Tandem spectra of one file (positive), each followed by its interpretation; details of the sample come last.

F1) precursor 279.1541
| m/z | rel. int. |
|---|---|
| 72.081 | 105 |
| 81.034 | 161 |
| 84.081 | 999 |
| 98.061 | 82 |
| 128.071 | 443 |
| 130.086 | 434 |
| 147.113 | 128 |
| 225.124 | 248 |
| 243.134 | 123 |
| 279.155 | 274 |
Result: Likely formula C11H22N2O6 ([M+H]+, ion C11H23N2O6+). Likely class: Carboxylic acids and derivatives. Retention 0.2 min.
Ranked candidates for C11H22N2O6 [M+H]+: NC(CCCCNCC(=O)C(O)C(O)CO)C(=O)O 0.40; NC(CCCCNCC1(O)OCC(O)C1O)C(=O)O 0.23; none of these 0.37
Assigned peaks: 72.081 C4H10N+; 81.034 C5H5O+; 84.081 C5H10N+; 98.061 C5H8NO+; 128.071 C6H10NO2+; 130.086 C6H12NO2+; 147.113 C6H15N2O2+; 225.124 C11H17N2O3+ (loss of 3 H2O); 243.134 C11H19N2O4+ (loss of 2 H2O); 279.155 C11H23N2O6+ precursor

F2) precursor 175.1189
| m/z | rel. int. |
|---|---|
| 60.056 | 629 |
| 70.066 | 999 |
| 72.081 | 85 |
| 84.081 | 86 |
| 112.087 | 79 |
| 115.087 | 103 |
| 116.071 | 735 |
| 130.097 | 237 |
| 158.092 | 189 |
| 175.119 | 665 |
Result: Level 2: Arginine | C6H14N4O2 | [M+H]+ | N=C(N)NCCCC(N)C(=O)O. (Organic acids and derivatives > Carboxylic acids and derivatives). Retention 0.3 min.
Assigned peaks: 70.066 C4H8N+; 72.081 C4H10N+; 112.087 C5H10N3+ (loss of CH5NO2); 115.087 C5H11N2O+ (loss of CH4N2O); 116.071 C5H10NO2+ (piece *CCCC(N)C(=O)O); 130.097 C5H12N3O+ (loss of CH3NO); 158.092 C6H12N3O2+ (loss of NH3); 175.119 C6H15N4O2+ precursor

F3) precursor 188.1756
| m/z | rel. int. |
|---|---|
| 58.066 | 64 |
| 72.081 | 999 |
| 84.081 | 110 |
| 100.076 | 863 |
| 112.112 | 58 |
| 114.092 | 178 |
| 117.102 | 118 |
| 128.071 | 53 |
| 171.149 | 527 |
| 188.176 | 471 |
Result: C9H21N3O, seen as [M+H]+. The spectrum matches N1-Acetylspermidine, CC(=O)NCCCNCCCCN (MSI level 2). Regioisomers cannot be ruled out by MS2. Belongs to Organic acids and derivatives > Carboximidic acids and derivatives. Retention 0.3 min.
Assigned peaks: 58.066 C3H8N+; 72.081 C4H10N+ (piece *CCCCN); 84.081 C5H10N+; 100.076 C5H10NO+ (piece *CCCNC(C)=O); 112.112 C7H14N+ (loss of C2H8N2O); 114.092 C6H12NO+ (loss of C3H10N2); 117.102 C5H13N2O+ (piece *NCCCNC(C)=O); 171.149 C9H19N2O+ (loss of NH3); 188.176 C9H22N3O+ precursor

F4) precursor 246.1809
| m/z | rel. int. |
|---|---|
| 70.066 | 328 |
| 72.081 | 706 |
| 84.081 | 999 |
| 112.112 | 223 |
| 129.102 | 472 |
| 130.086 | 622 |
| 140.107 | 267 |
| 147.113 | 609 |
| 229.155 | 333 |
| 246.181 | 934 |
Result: Likely formula C11H23N3O3 ([M+H]+, ion C11H24N3O3+). Likely class: Carboxylic acids and derivatives. Retention 0.3 min.
Ranked candidates for C11H23N3O3 [M+H]+: Valyllysine, CC(C)C(N)C(=O)NC(CCCCN)C(=O)O 0.39; Lysylvaline, CC(C)C(NC(=O)C(N)CCCCN)C(=O)O 0.05; none of these 0.56
Assigned peaks: 70.066 C4H8N+; 72.081 C4H10N+; 84.081 C5H10N+; 112.112 C7H14N+; 129.102 C6H13N2O+; 130.086 C6H12NO2+; 140.107 C8H14NO+; 147.113 C6H15N2O2+ (loss of C5H9NO); 229.155 C11H21N2O3+ (loss of NH3); 246.181 C11H24N3O3+ precursor

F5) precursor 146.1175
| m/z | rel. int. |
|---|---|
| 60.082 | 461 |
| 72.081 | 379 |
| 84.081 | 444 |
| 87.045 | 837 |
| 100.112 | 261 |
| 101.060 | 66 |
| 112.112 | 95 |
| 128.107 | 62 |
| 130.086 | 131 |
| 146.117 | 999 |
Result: Composition C7H16NO2+; not identified further. Retention 0.3 min.
Assigned peaks: 60.082 C3H10N+ (loss of C4H6O2); 72.081 C4H10N+ (loss of C3H6O2); 84.081 C5H10N+ (loss of C2H6O2); 87.045 C4H7O2+ (loss of C3H9N); 100.112 C6H14N+ (loss of CH2O2); 101.060 C5H9O2+ (loss of C2H7N); 128.107 C7H14NO+ (loss of H2O); 130.086 C6H12NO2+ (loss of CH4); 146.117 C7H16NO2+ precursor

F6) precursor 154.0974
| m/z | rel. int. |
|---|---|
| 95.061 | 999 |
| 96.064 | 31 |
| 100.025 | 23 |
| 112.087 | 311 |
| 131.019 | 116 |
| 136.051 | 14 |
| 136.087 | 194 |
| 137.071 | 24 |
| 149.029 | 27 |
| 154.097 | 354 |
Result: N-Acetylhistamine, C7H11N3O, [M+H]+, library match (level 2). SMILES CC(=O)NCCc1c[nH]cn1 No standard was run, so an isomer is possible. Belongs to Carboxylic acids and derivatives. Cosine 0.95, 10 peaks. Retention 0.3 min.
Assigned peaks: 95.061 C5H7N2+ (piece *CCc1c[nH]cn1); 112.087 C5H10N3+ (loss of C2H2O); 136.087 C7H10N3+ (loss of H2O); 137.071 C7H9N2O+ (loss of NH3); 154.097 C7H12N3O+ precursor

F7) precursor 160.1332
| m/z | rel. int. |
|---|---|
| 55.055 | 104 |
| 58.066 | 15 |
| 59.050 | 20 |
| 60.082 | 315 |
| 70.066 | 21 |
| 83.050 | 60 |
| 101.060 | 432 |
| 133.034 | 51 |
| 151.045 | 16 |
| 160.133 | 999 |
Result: Composition C8H18NO2+; not identified further. Retention 0.3 min.
Assigned peaks: 55.055 C4H7+; 59.050 C3H7O+; 60.082 C3H10N+; 70.066 C4H8N+ (loss of C4H10O2); 83.050 C5H7O+ (loss of C3H11NO); 101.060 C5H9O2+ (loss of C3H9N); 160.133 C8H18NO2+ precursor

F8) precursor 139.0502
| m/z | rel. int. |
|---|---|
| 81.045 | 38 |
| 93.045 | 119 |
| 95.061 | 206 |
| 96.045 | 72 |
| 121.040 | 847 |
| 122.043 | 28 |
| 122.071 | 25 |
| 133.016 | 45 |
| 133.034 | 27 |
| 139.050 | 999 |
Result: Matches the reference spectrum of Urocanic acid. Formula C6H6N2O2, ion [M+H]+, structure O=C(O)C=Cc1c[nH]cn1. Regioisomers cannot be ruled out by MS2. Class: Azoles. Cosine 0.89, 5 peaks. Retention 0.3 min.
Assigned peaks: 93.045 C5H5N2+ (loss of CH2O2); 95.061 C5H7N2+ (loss of CO2); 121.040 C6H5N2O+ (loss of H2O); 139.050 C6H7N2O2+ precursor

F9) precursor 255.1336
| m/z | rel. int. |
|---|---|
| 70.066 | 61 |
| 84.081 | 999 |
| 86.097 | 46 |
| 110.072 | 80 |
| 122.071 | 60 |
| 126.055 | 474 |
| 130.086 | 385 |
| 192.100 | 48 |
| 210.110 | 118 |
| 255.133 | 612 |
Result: Likely formula C12H18N2O4 ([M+H]+, ion C12H19N2O4+). Likely class: Carboxylic acids and derivatives. Retention 0.3 min.
Ranked candidates for C12H18N2O4 [M+H]+: Pyridosine, Cc1cc(=O)c(O)cn1CCCCC(N)C(=O)O 0.08; Furosine, NC(CCCCNCC(=O)c1ccco1)C(=O)O 0.06; none of these 0.86
Assigned peaks: 70.066 C4H8N+; 84.081 C5H10N+; 86.097 C5H12N+; 126.055 C6H8NO2+; 130.086 C6H12NO2+; 255.133 C12H19N2O4+ precursor

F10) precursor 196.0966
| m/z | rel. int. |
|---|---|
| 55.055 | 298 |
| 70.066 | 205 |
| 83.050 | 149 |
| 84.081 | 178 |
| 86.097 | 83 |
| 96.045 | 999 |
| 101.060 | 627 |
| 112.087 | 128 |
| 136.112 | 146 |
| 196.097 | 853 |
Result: Composition C10H14NO3+; not identified further. Retention 0.3 min.
Assigned peaks: 55.055 C4H7+; 70.066 C4H8N+; 83.050 C5H7O+; 84.081 C5H10N+; 96.045 C5H6NO+; 101.060 C5H9O2+ (loss of C5H5NO); 196.097 C10H14NO3+ precursor

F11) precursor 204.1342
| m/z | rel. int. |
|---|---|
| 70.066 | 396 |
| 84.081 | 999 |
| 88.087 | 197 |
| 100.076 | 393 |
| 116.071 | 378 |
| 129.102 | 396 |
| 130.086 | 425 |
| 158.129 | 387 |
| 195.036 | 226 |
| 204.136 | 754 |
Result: Composition C8H18N3O3+; not identified further. Retention 0.3 min.
Assigned peaks: 70.066 C4H8N+; 84.081 C5H10N+; 88.087 C3H10N3+; 100.076 C5H10NO+; 116.071 C5H10NO2+ (loss of C3H8N2O); 129.102 C6H13N2O+ (loss of C2H5NO2); 130.086 C6H12NO2+ (loss of C2H6N2O); 158.129 C7H16N3O+ (loss of CH2O2); 204.136 C8H18N3O3+ precursor

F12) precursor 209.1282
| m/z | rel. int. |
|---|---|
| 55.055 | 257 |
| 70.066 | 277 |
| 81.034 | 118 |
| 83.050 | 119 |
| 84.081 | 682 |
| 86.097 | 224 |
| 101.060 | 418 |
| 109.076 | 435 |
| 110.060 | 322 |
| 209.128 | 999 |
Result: Composition C11H17N2O2+; not identified further. Retention 0.3 min.
Assigned peaks: 55.055 C4H7+; 70.066 C4H8N+; 81.034 C5H5O+; 83.050 C5H7O+; 84.081 C5H10N+; 86.097 C5H12N+; 101.060 C5H9O2+; 109.076 C6H9N2+; 110.060 C6H8NO+ (loss of C5H9NO); 209.128 C11H17N2O2+ precursor

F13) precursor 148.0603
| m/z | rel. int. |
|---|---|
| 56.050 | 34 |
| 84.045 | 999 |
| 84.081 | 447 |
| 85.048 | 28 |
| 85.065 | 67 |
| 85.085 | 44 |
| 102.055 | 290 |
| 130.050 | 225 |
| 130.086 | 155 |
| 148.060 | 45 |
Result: [M+H]+ of C5H9NO4. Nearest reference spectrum glutamic acid, NC(CCC(=O)O)C(=O)O; the fit is partial, so an isomer is as likely. Compound class: Organic acids and derivatives > Carboxylic acids and derivatives. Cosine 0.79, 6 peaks. Retention 0.3 min.
Assigned peaks: 56.050 C3H6N+ (loss of C2H4O4); 84.045 C4H6NO+ (loss of CH2O2 + H2O); 102.055 C4H8NO2+ (loss of CH2O2); 130.050 C5H8NO3+ (loss of H2O); 148.060 C5H10NO4+ precursor

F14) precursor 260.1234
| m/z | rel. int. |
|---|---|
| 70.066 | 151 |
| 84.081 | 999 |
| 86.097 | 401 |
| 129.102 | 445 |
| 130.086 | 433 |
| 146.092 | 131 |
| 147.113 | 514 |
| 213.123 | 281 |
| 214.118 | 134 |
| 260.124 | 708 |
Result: Likely formula C10H17N3O5 ([M+H]+, ion C10H18N3O5+). Likely class: Carboxylic acids and derivatives. Retention 0.3 min.
Assigned peaks: 70.066 C4H8N+; 84.081 C5H10N+; 86.097 C5H12N+; 129.102 C6H13N2O+; 130.086 C6H12NO2+; 146.092 C5H12N3O2+; 147.113 C6H15N2O2+; 214.118 C9H16N3O3+ (loss of CH2O2); 260.124 C10H18N3O5+ precursor

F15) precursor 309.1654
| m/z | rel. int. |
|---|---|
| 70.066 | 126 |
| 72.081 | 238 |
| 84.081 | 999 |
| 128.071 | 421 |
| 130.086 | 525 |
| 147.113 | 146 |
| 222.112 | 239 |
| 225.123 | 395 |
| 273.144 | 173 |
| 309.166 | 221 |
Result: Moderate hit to fructosyl-lysine, NC(CCCCNCC(=O)C(O)C(O)C(O)CO)C(=O)O; C12H24N2O7 as [M+H]+. The formula is firmer than the structure. Compound class: Carboxylic acids and derivatives. Retention 0.3 min.
Assigned peaks: 84.081 C5H10N+; 128.071 C6H10NO2+; 130.086 C6H12NO2+; 147.113 C6H15N2O2+; 225.123 C11H17N2O3+ (loss of CH8O4); 273.144 C12H21N2O5+ (loss of 2 H2O); 309.166 C12H25N2O7+ precursor

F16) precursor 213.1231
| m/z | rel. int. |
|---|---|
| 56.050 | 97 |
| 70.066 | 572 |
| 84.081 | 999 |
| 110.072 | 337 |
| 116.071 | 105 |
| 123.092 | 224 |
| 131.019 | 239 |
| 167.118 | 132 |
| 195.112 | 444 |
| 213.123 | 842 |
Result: Composition C10H17N2O3+; not identified further. Likely class: Carboxylic acids and derivatives. Retention 0.3 min.
Assigned peaks: 56.050 C3H6N+; 70.066 C4H8N+; 84.081 C5H10N+; 116.071 C5H10NO2+ (loss of C5H7NO); 123.092 C7H11N2+ (loss of C3H6O3); 167.118 C9H15N2O+ (loss of CH2O2); 195.112 C10H15N2O2+ (loss of H2O); 213.123 C10H17N2O3+ precursor

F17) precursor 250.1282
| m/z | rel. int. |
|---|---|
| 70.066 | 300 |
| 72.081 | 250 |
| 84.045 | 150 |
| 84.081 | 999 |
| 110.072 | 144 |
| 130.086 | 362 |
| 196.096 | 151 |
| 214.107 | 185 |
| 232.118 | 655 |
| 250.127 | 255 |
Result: Likely formula C10H19NO6 ([M+H]+, ion C10H20NO6+). Retention 0.3 min.
Ranked candidates for C10H19NO6 [M+H]+: Conagenin, CC(O)C(C)C(O)C(=O)NC(C)(CO)C(=O)O 0.23; CC(C)C(NCC(=O)C(O)C(O)CO)C(=O)O 0.11; none of these 0.66
Assigned peaks: 70.066 C4H8N+; 72.081 C4H10N+; 84.045 C4H6NO+; 84.081 C5H10N+; 130.086 C6H12NO2+; 196.096 C10H14NO3+ (loss of 3 H2O); 214.107 C10H16NO4+ (loss of 2 H2O); 232.118 C10H18NO5+ (loss of H2O); 250.127 C10H20NO6+ precursor

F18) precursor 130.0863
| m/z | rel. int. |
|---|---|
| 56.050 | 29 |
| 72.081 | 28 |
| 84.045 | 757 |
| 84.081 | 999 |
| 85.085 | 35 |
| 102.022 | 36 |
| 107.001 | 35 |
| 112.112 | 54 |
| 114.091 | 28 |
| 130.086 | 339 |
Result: Composition C6H12NO2+; not identified further. Likely class: Carboxylic acids and derivatives. Retention 0.3 min.
Assigned peaks: 84.045 C4H6NO+ (loss of C2H6O); 84.081 C5H10N+ (loss of CH2O2); 130.086 C6H12NO2+ precursor

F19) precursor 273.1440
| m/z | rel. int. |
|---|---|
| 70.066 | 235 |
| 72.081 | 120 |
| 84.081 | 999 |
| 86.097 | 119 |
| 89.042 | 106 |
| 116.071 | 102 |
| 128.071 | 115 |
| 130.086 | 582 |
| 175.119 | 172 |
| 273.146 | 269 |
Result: Composition C12H21N2O5+; not identified further. Likely class: Carboxylic acids and derivatives. Retention 0.4 min.
Assigned peaks: 70.066 C4H8N+; 72.081 C4H10N+; 84.081 C5H10N+; 86.097 C5H12N+; 116.071 C5H10NO2+; 128.071 C6H10NO2+; 130.086 C6H12NO2+; 273.146 C12H21N2O5+ precursor

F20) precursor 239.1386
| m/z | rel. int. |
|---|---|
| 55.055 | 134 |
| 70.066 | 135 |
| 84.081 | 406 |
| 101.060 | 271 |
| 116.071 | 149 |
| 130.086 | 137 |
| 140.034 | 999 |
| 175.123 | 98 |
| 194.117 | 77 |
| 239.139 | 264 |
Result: Best ion formula, uncertain: C12H19N2O3+. Retention 0.4 min.
Assigned peaks: 55.055 C4H7+; 70.066 C4H8N+; 84.081 C5H10N+; 101.060 C5H9O2+; 116.071 C5H10NO2+; 130.086 C6H12NO2+; 140.034 C6H6NO3+ (loss of C6H13N); 175.123 C11H15N2+ (loss of CH2O2 + H2O); 194.117 C11H16NO2+ (loss of CH3NO); 239.139 C12H19N2O3+ precursor

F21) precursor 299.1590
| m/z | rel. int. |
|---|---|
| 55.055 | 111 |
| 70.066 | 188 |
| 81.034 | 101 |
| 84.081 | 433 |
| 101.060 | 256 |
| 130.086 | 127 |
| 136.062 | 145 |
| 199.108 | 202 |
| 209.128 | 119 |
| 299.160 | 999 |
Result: Formula only (level 4): C14H22N2O5, [M+H]+. Retention 0.4 min.
Assigned peaks: 55.055 C4H7+; 70.066 C4H8N+; 81.034 C5H5O+; 84.081 C5H10N+; 101.060 C5H9O2+; 130.086 C6H12NO2+; 136.062 C4H10NO4+; 199.108 C9H15N2O3+; 209.128 C11H17N2O2+ (loss of C3H6O3); 299.160 C14H23N2O5+ precursor

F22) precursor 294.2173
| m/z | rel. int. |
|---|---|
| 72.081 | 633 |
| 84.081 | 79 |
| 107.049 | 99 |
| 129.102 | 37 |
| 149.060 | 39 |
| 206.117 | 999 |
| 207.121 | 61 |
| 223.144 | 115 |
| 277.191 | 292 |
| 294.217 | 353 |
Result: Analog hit: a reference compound | NCCCCNCCCNC(=O)C=Cc1ccccc1 | [M+H]+ | delta +18.0106 | +H2O. Ion formula C16H28N3O2+. Suggests water added: a hydrated form, or a less dehydrated ion of the same compound. Treat the relationship as a lead only. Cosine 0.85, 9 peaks. Retention 0.4 min.
Assigned peaks: 72.081 C4H10N+; 149.060 C9H9O2+; 206.117 C12H16NO2+ (loss of C4H12N2); 223.144 C12H19N2O2+ (loss of C4H9N); 277.191 C16H25N2O2+ (loss of NH3); 294.217 C16H28N3O2+ precursor

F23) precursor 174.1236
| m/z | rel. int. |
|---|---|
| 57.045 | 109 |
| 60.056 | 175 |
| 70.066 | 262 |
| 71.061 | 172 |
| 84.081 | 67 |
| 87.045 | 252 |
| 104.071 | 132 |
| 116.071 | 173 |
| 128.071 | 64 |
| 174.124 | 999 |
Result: Likely formula C7H15N3O2 ([M+H]+, ion C7H16N3O2+). Likely class: Carboxylic acids and derivatives. Retention 0.4 min.
Ranked candidates for C7H15N3O2 [M+H]+: CN=C(NC)NCCCC(=O)O (in silico) 0.21; none of these 0.79
Assigned peaks: 57.045 C2H5N2+; 70.066 C4H8N+; 71.061 C3H7N2+; 84.081 C5H10N+ (loss of C2H6N2O2); 87.045 C4H7O2+ (loss of C3H9N3); 104.071 C4H10NO2+ (loss of C3H6N2); 116.071 C5H10NO2+ (loss of C2H6N2); 128.071 C6H10NO2+ (loss of CH6N2); 174.124 C7H16N3O2+ precursor

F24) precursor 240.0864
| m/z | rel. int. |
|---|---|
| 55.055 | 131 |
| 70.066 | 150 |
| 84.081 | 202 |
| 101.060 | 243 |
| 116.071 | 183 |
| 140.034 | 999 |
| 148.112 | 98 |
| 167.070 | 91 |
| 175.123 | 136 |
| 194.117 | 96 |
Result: Likely formula C11H13NO5 ([M+H]+, ion C11H14NO5+). Retention 0.4 min.
Assigned peaks: 55.055 C4H7+; 70.066 C4H8N+; 84.081 C5H10N+; 101.060 C5H9O2+; 116.071 C5H10NO2+; 140.034 C6H6NO3+; 167.070 C9H11O3+ (loss of C2H3NO2)

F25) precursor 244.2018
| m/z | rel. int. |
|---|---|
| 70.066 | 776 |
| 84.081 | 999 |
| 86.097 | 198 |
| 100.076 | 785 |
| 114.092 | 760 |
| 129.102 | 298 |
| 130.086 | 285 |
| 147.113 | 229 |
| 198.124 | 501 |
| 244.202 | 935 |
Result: Composition C12H26N3O2+; not identified further. Retention 0.4 min.
Assigned peaks: 70.066 C4H8N+; 84.081 C5H10N+; 86.097 C5H12N+; 100.076 C5H10NO+; 114.092 C6H12NO+; 129.102 C6H13N2O+; 130.086 C6H12NO2+; 147.113 C6H15N2O2+ (loss of C6H11N); 244.202 C12H26N3O2+ precursor

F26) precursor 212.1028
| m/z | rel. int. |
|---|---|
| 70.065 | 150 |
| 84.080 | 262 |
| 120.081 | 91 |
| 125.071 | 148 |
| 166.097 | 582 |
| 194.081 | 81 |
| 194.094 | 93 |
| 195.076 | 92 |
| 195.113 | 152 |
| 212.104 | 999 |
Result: Composition C9H14N3O3+; not identified further. Likely class: Carboxylic acids and derivatives. Retention 0.4 min.
Assigned peaks: 70.065 C4H8N+; 84.080 C5H10N+; 120.081 C8H10N+ (loss of CH4N2O3); 125.071 C6H9N2O+ (loss of C3H5NO2); 166.097 C8H12N3O+ (loss of CH2O2); 195.076 C9H11N2O3+ (loss of NH3); 212.104 C9H14N3O3+ precursor

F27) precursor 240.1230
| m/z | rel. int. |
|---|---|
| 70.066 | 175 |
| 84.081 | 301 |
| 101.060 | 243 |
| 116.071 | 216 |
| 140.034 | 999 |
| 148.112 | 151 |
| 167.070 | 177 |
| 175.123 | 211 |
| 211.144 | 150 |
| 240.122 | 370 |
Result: Composition C12H18NO4+; not identified further. Retention 0.4 min.
Ranked candidates for C12H17NO4 [M+H]+: O=C(O)C1(NCc2ccc(CO)o2)CCCC1 0.14; none of these 0.86
Assigned peaks: 70.066 C4H8N+; 84.081 C5H10N+; 101.060 C5H9O2+; 116.071 C5H10NO2+; 140.034 C6H6NO3+; 148.112 C10H14N+ (loss of C2H4O4); 167.070 C9H11O3+ (loss of C3H7NO); 240.122 C12H18NO4+ precursor

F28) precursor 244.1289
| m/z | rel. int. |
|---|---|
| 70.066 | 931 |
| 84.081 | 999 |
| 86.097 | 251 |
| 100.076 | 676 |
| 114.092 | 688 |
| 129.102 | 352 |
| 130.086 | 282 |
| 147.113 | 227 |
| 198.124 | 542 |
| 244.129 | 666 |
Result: Composition C10H18N3O4+; not identified further. Retention 0.4 min.
Assigned peaks: 70.066 C4H8N+; 84.081 C5H10N+; 86.097 C5H12N+; 100.076 C5H10NO+; 114.092 C6H12NO+; 129.102 C6H13N2O+; 130.086 C6H12NO2+; 147.113 C6H15N2O2+ (loss of C4H3NO2); 198.124 C9H16N3O2+ (loss of CH2O2); 244.129 C10H18N3O4+ precursor

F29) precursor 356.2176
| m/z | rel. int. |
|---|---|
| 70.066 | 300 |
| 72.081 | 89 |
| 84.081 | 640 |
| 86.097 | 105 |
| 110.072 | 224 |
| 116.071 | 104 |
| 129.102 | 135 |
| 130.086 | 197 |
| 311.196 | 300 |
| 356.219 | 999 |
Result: Likely formula C17H29N3O5 ([M+H]+, ion C17H30N3O5+). Retention 0.4 min.
Assigned peaks: 70.066 C4H8N+; 72.081 C4H10N+; 84.081 C5H10N+; 86.097 C5H12N+; 110.072 C5H8N3+; 116.071 C5H10NO2+; 129.102 C6H13N2O+; 130.086 C6H12NO2+; 311.196 C16H27N2O4+ (loss of CH3NO); 356.219 C17H30N3O5+ precursor

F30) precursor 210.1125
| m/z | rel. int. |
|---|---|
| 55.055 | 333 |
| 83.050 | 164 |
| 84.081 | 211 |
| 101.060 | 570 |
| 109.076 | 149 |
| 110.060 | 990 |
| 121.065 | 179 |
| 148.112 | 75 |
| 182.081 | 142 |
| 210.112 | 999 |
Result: Composition C11H16NO3+; not identified further. Retention 0.4 min.
Ranked candidates for C11H15NO3 [M+H]+: 5-(4-methyl-2-oxo-1-pyridinyl)pentanoic acid, Cc1ccn(CCCCC(=O)O)c(=O)c1 0.06; 5-(3-methyl-2-oxo-1-pyridinyl)pentanoic acid, Cc1cccn(CCCCC(=O)O)c1=O 0.04; none of these 0.90
Assigned peaks: 55.055 C4H7+; 83.050 C5H7O+; 84.081 C5H10N+; 101.060 C5H9O2+; 110.060 C6H8NO+; 121.065 C8H9O+ (loss of C3H7NO2); 148.112 C10H14N+ (loss of CH2O3); 182.081 C9H12NO3+ (loss of C2H4); 210.112 C11H16NO3+ precursor

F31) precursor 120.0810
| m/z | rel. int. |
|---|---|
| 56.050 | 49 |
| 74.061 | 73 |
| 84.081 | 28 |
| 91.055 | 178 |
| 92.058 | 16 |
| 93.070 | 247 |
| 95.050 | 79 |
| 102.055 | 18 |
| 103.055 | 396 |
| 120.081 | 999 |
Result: Composition C8H10N+; not identified further. Retention 0.4 min.
Assigned peaks: 56.050 C3H6N+ (loss of C5H4); 91.055 C7H7+ (loss of CH3N); 93.070 C7H9+ (loss of HCN); 103.055 C8H7+ (loss of NH3); 120.081 C8H10N+ precursor

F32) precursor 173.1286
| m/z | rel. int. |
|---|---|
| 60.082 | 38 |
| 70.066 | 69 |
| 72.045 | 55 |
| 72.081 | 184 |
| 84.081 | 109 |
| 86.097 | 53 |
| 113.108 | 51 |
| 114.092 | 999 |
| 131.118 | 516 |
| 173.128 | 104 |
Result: C8H16N2O2, seen as [M+H]+. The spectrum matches N-(4-acetamidobutyl)acetamide, CC(=O)NCCCCNC(C)=O (MSI level 2). Stereochemistry is not determined. (Carboxylic acids and derivatives). Retention 0.4 min.
Assigned peaks: 70.066 C4H8N+; 72.045 C3H6NO+; 72.081 C4H10N+; 84.081 C5H10N+ (loss of C3H7NO2); 86.097 C5H12N+ (loss of C3H5NO2); 113.108 C6H13N2+ (loss of C2H4O2); 114.092 C6H12NO+ (piece *CCCCNC(C)=O); 131.118 C6H15N2O+ (loss of C2H2O); 173.128 C8H17N2O2+ precursor

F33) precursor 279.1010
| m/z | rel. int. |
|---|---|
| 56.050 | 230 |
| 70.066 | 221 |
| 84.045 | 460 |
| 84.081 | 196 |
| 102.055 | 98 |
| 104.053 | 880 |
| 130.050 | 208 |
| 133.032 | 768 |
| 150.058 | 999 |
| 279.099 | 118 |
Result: Putatively gamma-Glutamylmethionine (C10H18N2O5S, [M+H]+): NC(CCC(O)=NC(CCSC)C(=O)O)C(=O)O. Class: Carboxylic acids and derivatives. Retention 0.5 min.
Assigned peaks: 56.050 C3H6N+; 84.045 C4H6NO+; 102.055 C4H8NO2+ (piece *CCC(N)C(=O)O); 104.053 C4H10NS+; 130.050 C5H8NO3+; 133.032 C5H9O2S+ (piece *C(CCSC)C(=O)O); 150.058 C5H12NO2S+; 279.099 C10H19N2O5S+ precursor

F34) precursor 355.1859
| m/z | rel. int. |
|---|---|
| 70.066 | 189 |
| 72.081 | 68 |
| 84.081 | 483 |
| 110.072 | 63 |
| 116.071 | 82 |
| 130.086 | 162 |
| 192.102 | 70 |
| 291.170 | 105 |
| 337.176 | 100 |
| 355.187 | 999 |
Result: Likely formula C17H26N2O6 ([M+H]+, ion C17H27N2O6+). Likely class: Carboxylic acids and derivatives. Retention 0.5 min.
Assigned peaks: 70.066 C4H8N+; 72.081 C4H10N+; 84.081 C5H10N+; 116.071 C5H10NO2+; 130.086 C6H12NO2+; 192.102 C11H14NO2+; 291.170 C16H23N2O3+ (loss of CH2O2 + H2O); 337.176 C17H25N2O5+ (loss of H2O); 355.187 C17H27N2O6+ precursor

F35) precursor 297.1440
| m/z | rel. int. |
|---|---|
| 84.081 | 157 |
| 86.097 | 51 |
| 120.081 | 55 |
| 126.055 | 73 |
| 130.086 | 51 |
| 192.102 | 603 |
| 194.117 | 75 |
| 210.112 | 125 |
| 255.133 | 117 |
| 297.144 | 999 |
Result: Likely formula C14H20N2O5 ([M+H]+, ion C14H21N2O5+). Likely class: Carboxylic acids and derivatives. Retention 0.5 min.
Ranked candidates for C14H20N2O5 [M+H]+: CC(=O)NC(CCCCn1cc(O)c(=O)cc1C)C(=O)O (in silico) 0.10; CC(=O)NC(CCCCn1ccc(=O)c(O)c1C)C(=O)O (in silico) 0.05; CC(=O)NC(CCCCNCC(=O)c1ccco1)C(=O)O (in silico) 0.03; none of these 0.82
Assigned peaks: 84.081 C5H10N+; 86.097 C5H12N+; 120.081 C8H10N+; 126.055 C6H8NO2+; 130.086 C6H12NO2+; 192.102 C11H14NO2+; 194.117 C11H16NO2+; 210.112 C11H16NO3+ (loss of C3H5NO2); 255.133 C12H19N2O4+ (loss of C2H2O); 297.144 C14H21N2O5+ precursor

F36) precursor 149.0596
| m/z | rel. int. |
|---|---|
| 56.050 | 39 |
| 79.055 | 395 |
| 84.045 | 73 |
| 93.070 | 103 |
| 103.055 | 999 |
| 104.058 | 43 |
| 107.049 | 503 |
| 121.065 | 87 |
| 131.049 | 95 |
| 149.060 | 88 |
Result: Likely formula C9H8O2 ([M+H]+, ion C9H9O2+). Retention 0.5 min.
Assigned peaks: 79.055 C6H7+ (loss of C3H2O2); 93.070 C7H9+ (loss of C2O2); 103.055 C8H7+ (loss of CH2O2); 107.049 C7H7O+ (loss of C2H2O); 121.065 C8H9O+ (loss of CO); 131.049 C9H7O+ (loss of H2O); 149.060 C9H9O2+ precursor

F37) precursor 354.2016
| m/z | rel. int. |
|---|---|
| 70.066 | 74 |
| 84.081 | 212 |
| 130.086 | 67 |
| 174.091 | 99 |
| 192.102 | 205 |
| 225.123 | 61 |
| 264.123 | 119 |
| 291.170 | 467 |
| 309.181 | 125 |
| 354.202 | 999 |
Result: Best ion formula, uncertain: C17H28N3O5+. Retention 0.5 min.
Assigned peaks: 70.066 C4H8N+; 84.081 C5H10N+; 130.086 C6H12NO2+; 174.091 C11H12NO+; 192.102 C11H14NO2+; 225.123 C11H17N2O3+; 264.123 C14H18NO4+ (loss of C3H10N2O); 291.170 C16H23N2O3+ (loss of CH5NO2); 309.181 C16H25N2O4+ (loss of CH3NO); 354.202 C17H28N3O5+ precursor

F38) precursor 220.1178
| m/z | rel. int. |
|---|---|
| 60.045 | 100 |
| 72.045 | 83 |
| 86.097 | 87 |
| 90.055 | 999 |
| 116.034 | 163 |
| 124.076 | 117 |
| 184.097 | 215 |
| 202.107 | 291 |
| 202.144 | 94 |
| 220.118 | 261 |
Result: C9H17NO5, seen as [M+H]+. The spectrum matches pantothenic acid, CC(C)(CO)C(O)C(=O)NCCC(=O)O (MSI level 2). No standard was run, so an isomer is possible. Compound class: Organic oxygen compounds / Organooxygen compounds. Retention 0.5 min.
Assigned peaks: 72.045 C3H6NO+; 86.097 C5H12N+; 90.055 C3H8NO2+; 116.034 C4H6NO3+ (piece *C(=O)NCCC(=O)O); 124.076 C7H10NO+ (loss of C2H8O4); 184.097 C9H14NO3+ (loss of 2 H2O); 202.107 C9H16NO4+ (loss of H2O); 220.118 C9H18NO5+ precursor

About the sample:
Sample origin: Rattus norvegicus
MS platform: Q Exactive
Sample: latitude and longitude as deposited: 42.06 N, 87.67 W; material: feces; strain: Sprague Dawley; time: time point 1; treatment: control diet; extract: methanol-water methanol-water (1:1); method: C18 reverse phase, positive mode, Q Exactive
Dataset: ONR Primary - Stool and Plasma
